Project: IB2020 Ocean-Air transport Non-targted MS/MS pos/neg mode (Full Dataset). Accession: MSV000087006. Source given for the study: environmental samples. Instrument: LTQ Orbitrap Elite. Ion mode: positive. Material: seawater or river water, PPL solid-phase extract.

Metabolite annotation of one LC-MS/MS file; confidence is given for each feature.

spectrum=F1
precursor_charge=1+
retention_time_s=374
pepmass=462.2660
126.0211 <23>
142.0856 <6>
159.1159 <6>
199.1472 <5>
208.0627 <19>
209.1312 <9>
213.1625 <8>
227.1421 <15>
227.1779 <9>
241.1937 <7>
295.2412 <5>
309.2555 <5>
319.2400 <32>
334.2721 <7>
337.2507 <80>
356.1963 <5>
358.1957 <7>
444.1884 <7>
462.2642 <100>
Best ion formula, uncertain: C26H40NO4S+.
Peak assignments: 126.0211 C2H8NO3S+; 142.0856 C7H12NO2+; 159.1159 C12H15+; 199.1472 C15H19+; 208.0627 C7H14NO4S+; 209.1312 C16H17+; 213.1625 C16H21+; 227.1421 C16H19O+; 227.1779 C17H23+; 241.1937 C18H25+; 295.2412 C22H31+; 309.2555 C23H33+; 319.2400 C24H31+; 334.2721 C21H36NO2+; 337.2507 C24H33O+; 462.2642 precursor

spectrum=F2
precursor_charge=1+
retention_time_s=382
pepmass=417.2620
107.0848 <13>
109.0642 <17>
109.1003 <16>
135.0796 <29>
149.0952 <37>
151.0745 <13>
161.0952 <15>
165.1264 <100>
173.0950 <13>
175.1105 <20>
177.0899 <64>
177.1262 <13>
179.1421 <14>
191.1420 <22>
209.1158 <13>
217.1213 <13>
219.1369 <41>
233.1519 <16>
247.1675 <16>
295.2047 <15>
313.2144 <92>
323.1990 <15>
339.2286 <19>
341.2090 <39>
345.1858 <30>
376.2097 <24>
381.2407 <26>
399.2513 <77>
The ion is C25H37O5+.
Peak assignments: 107.0848 C8H11+; 109.0642 C7H9O+; 109.1003 C8H13+; 135.0796 C9H11O+; 149.0952 C10H13O+; 151.0745 C9H11O2+; 161.0952 C11H13O+; 165.1264 C11H17O+; 173.0950 C12H13O+; 175.1105 C12H15O+; 177.0899 C11H13O2+; 177.1262 C12H17O+; 179.1421 C12H19O+; 191.1420 C13H19O+; 209.1158 C12H17O3+; 217.1213 C14H17O2+; 219.1369 C14H19O2+; 233.1519 C15H21O2+; 247.1675 C16H23O2+; 295.2047 C21H27O+; 313.2144 C21H29O2+; 323.1990 C22H27O2+ loss of C3H10O3; 339.2286 C23H31O2+ loss of C2H6O3; 341.2090 C22H29O3+ loss of C3H8O2; 381.2407 C25H33O3+ loss of 2 H2O; 399.2513 C25H35O4+ loss of H2O

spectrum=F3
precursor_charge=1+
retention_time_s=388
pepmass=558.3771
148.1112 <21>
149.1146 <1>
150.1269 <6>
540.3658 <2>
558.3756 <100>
Best ion formula, uncertain: C33H52NO6+. This ion alone may not settle the call.
Peak assignments: 148.1112 C10H14N+; 150.1269 C10H16N+; 540.3658 C33H50NO5+ loss of H2O; 558.3756 precursor

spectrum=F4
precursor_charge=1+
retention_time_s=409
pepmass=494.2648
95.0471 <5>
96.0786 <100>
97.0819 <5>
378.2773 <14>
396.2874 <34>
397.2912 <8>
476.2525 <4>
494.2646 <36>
No annotation.

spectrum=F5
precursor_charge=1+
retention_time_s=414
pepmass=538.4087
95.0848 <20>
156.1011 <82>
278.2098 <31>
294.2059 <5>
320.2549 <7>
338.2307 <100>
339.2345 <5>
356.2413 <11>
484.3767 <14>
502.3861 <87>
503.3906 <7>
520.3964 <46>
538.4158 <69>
Not annotated.

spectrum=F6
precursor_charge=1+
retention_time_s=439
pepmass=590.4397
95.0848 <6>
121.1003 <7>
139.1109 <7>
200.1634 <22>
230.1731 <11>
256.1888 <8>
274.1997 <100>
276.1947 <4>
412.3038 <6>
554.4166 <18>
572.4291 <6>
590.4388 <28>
Best ion formula, uncertain: C35H60NO6+.
Peak assignments: 95.0848 C7H11+; 121.1003 C9H13+; 139.1109 C9H15O+; 200.1634 C11H22NO2+; 230.1731 C12H24NO3+; 256.1888 C14H26NO3+; 274.1997 C14H28NO4+; 276.1947 C17H26NO2+; 412.3038 C23H42NO5+; 554.4166 C35H56NO4+ loss of 2 H2O; 572.4291 C35H58NO5+ loss of H2O; 590.4388 precursor

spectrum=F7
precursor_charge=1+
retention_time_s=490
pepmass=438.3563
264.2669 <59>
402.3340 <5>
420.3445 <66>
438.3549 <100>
The ion is C26H48NO4+.
Peak assignments: 264.2669 C18H34N+; 402.3340 C26H44NO2+ loss of 2 H2O; 420.3445 C26H46NO3+ loss of H2O; 438.3549 precursor

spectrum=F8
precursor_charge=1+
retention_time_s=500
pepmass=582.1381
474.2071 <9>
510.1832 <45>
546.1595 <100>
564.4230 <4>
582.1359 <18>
No annotation.

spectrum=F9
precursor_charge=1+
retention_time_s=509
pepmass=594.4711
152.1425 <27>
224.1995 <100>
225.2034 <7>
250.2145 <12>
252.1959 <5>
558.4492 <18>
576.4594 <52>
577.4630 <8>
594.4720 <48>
The ion is C35H64NO6+.
Peak assignments: 152.1425 C10H18N+; 224.1995 C14H26NO+; 250.2145 C16H28NO+; 558.4492 C35H60NO4+ loss of 2 H2O; 576.4594 C35H62NO5+ loss of H2O; 594.4720 precursor

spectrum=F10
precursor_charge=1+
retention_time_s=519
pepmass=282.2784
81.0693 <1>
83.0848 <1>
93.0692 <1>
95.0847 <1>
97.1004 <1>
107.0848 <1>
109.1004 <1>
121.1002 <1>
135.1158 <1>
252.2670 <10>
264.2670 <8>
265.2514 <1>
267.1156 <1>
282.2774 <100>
[M+H-H2O]+ of SPB 18:1;O2, C18H37NO2; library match, given at the level the spectrum supports.
Peak assignments: 81.0693 C6H9+; 83.0848 C6H11+; 93.0692 C7H9+; 95.0847 C7H11+; 97.1004 C7H13+; 107.0848 C8H11+; 109.1004 C8H13+; 121.1002 C9H13+; 135.1158 C10H15+; 252.2670 C17H34N+ loss of CH2O; 264.2670 C18H34N+ loss of H2O; 282.2774 precursor

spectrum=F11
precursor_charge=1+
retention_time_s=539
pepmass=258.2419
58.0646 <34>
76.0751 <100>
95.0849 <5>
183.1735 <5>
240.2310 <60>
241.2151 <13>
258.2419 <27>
Putatively Lauric isopropanolamide (C15H31NO2, [M+H]+): CCCCCCCCCCCC(=O)NCC(C)O Chain isomers are possible. Belongs to Lipids and lipid-like molecules / Fatty Acyls.
Peak assignments: 58.0646 C3H8N+; 76.0751 C3H10NO+; 95.0849 C7H11+; 183.1735 C12H23O+ loss of C3H9NO; 240.2310 C15H30NO+ loss of H2O; 241.2151 C15H29O2+ loss of NH3; 258.2419 precursor

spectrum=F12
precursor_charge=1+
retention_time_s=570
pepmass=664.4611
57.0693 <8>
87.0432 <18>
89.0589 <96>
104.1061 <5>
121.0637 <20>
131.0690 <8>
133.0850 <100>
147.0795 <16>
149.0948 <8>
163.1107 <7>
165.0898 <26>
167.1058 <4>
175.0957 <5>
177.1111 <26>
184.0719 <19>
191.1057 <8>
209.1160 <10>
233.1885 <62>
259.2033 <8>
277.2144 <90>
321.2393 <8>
The ion is C34H66NO11+.
Peak assignments: 57.0693 C4H9+; 87.0432 C4H7O2+; 89.0589 C4H9O2+; 121.0637 C8H9O+; 131.0690 C6H11O3+; 133.0850 C6H13O3+; 147.0795 C10H11O+; 149.0948 C10H13O+; 163.1107 C11H15O+; 165.0898 C10H13O2+; 167.1058 C10H15O2+; 175.0957 C8H15O4+; 177.1111 C8H17O4+; 184.0719 C9H12O4+•; 191.1057 C12H15O2+; 209.1160 C12H17O3+; 233.1885 C16H25O+; 259.2033 C18H27O+; 277.2144 C18H29O2+; 321.2393 C20H33O3+

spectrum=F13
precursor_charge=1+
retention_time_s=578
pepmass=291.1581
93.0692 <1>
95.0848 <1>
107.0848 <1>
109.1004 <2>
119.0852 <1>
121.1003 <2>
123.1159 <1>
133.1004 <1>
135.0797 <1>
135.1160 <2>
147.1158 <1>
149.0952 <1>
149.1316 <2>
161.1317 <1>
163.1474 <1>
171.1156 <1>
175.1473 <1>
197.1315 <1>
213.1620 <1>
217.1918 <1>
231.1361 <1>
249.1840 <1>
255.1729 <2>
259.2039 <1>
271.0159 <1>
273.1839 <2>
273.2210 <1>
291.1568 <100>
The ion is C17H23O4+.
Peak assignments: 93.0692 C7H9+; 95.0848 C7H11+; 107.0848 C8H11+; 109.1004 C8H13+; 119.0852 C9H11+; 121.1003 C9H13+; 123.1159 C9H15+; 133.1004 C10H13+; 135.0797 C9H11O+; 135.1160 C10H15+; 147.1158 C11H15+; 149.0952 C10H13O+; 149.1316 C11H17+; 161.1317 C12H17+; 163.1474 C12H19+; 171.1156 C13H15+; 175.1473 C13H19+; 197.1315 C15H17+ loss of C2H6O4; 213.1620 C16H21+ loss of CH2O4; 231.1361 C15H19O2+ loss of C2H4O2; 291.1568 precursor

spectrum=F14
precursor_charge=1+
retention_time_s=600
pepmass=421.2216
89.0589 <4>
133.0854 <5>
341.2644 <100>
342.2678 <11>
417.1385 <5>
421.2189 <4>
Likely formula C18H38O7S ([M+Na]+, ion C18H38NaO7S+). Likely class: Organic sulfuric acids and derivatives.
Peak assignments: 89.0589 C4H9O2+; 133.0854 C6H13O3+; 341.2644 C18H38NaO4+ loss of SO3; 421.2189 precursor
Candidates for C18H38O7S [M+Na]+, with the chance of each: 2-[2-(2-dodecoxyethoxy)ethoxy]ethyl hydrogen sulfate, CCCCCCCCCCCCOCCOCCOCCOS(=O)(=O)O (0.28); something else (0.72)

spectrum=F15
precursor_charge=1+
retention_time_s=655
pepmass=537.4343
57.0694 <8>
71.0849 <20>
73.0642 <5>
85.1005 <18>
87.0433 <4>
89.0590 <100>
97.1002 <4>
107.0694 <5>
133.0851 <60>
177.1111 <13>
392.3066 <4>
Likely formula C29H60O8 ([M+H]+, ion C29H61O8+).
Peak assignments: 57.0694 C4H9+; 71.0849 C5H11+; 73.0642 C4H9O+; 85.1005 C6H13+; 87.0433 C4H7O2+; 97.1002 C7H13+; 107.0694 C4H11O3+
Candidates for C29H60O8 [M+H]+, with the chance of each: CCCCCCCCCCCCCCCOCCOCCOCCOCCOCCOCCOCCO (0.47); CC(C)CCCC(C)CCCC(C)CCOCCOCCOCCOCCOCCOCCOCCO (0.04); something else (0.49)
